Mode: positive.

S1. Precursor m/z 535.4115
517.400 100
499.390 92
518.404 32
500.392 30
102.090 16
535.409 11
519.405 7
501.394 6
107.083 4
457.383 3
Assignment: Likely formula C31H54N2O5 ([M+H]+, ion C31H55N2O5+). Class: Steroids and steroid derivatives. Estimated probability 0.93. Observed at 17.5 min.
Possible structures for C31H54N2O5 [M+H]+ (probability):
  CC(=O)N(O)CCCCCNC(=O)CCC(C)C1CCC2C3C(O)CC4CC(O)CCC4(C)C3CCC12C (in silico): 0.06
  CC(=O)N(O)CCCCCNC(=O)CCC(C)C1CCC2C3CCC4CC(O)CCC4(C)C3CC(O)C12C (in silico): 0.05
  not listed: 0.89
Fragment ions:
  102.090 = C5H12NO+
  499.390 = C31H51N2O3+
  517.400 = C31H53N2O4+
  535.409 = precursor

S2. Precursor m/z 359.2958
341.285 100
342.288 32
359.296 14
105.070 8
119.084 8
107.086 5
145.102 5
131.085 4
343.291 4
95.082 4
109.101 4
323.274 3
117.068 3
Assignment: The ion is C24H39O2+. Estimated probability 0.98. Observed at 17.3 min.
Fragment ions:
  105.070 = C8H9+
  107.086 = C8H11+
  119.084 = C9H11+
  341.285 = C24H37O+
  359.296 = precursor

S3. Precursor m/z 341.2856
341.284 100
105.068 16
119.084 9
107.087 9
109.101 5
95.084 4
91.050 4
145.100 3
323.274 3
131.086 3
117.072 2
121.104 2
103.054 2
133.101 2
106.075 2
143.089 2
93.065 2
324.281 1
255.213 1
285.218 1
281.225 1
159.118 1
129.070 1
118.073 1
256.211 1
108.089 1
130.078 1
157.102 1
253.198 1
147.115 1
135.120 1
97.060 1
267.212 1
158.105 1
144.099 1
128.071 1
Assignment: The ion is C24H37O+. Possibly formed in the source. Estimated probability 0.90. Possibly an in-source product of S2. Observed at 17.3 min.
Fragment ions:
  95.084 = C7H11+
  103.054 = C8H7+
  105.068 = C8H9+
  109.101 = C8H13+
  119.084 = C9H11+
  129.070 = C10H9+
  131.086 = C10H11+
  133.101 = C10H13+
  145.100 = C11H13+
  147.115 = C11H15+
  157.102 = C12H13+
  267.212 = C20H27+
  281.225 = C21H29+
  285.218 = C20H29O+
  323.274 = C24H35+
  341.284 = precursor

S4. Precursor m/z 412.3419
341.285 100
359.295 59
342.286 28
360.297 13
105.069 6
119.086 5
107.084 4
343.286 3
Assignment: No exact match. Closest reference: trihydroxycholestanoic acid, CC(CCCC(C)C1CCC2C3C(O)CC4CC(O)CCC4(C)C3CC(O)C12C)C(=O)O ([M+NH4]+ 468.3684), shifted by -56.0262 (-C3H4O). Ion C24H46NO4+, neutral C24H42O4. Treat the relationship as a lead only. Observed at 17.2 min.
Fragment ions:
  105.069 = C8H9+
  107.084 = C8H11+
  119.086 = C9H11+
  341.285 = C24H37O+
  359.295 = C24H39O2+

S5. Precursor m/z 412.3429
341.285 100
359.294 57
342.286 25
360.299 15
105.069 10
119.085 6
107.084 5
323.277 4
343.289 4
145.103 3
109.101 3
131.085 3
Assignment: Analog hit: trihydroxycholestanoic acid | CC(CCCC(C)C1CCC2C3C(O)CC4CC(O)CCC4(C)C3CC(O)C12C)C(=O)O | [M+NH4]+ | delta -56.0262 | -C3H4O. That gives C24H42O4 ([M+NH4]+). The scaffold is a hypothesis. Observed at 17.3 min.
Fragment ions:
  105.069 = C8H9+
  107.084 = C8H11+
  109.101 = C8H13+
  119.085 = C9H11+
  131.085 = C10H11+
  341.285 = C24H37O+
  359.294 = C24H39O2+

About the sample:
Organism or sample type: Bacillus tequilensis
Instrument: micrOTOF-Q II
Preparation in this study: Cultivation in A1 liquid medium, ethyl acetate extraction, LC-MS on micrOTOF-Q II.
Extract: ethyl acetate
Medium: A1 liquid medium
Material: bacterial culture extract
Method: micrOTOF-Q II
Strain: BRB-191
Data set: Marine Bacteria from Sao / Brazil
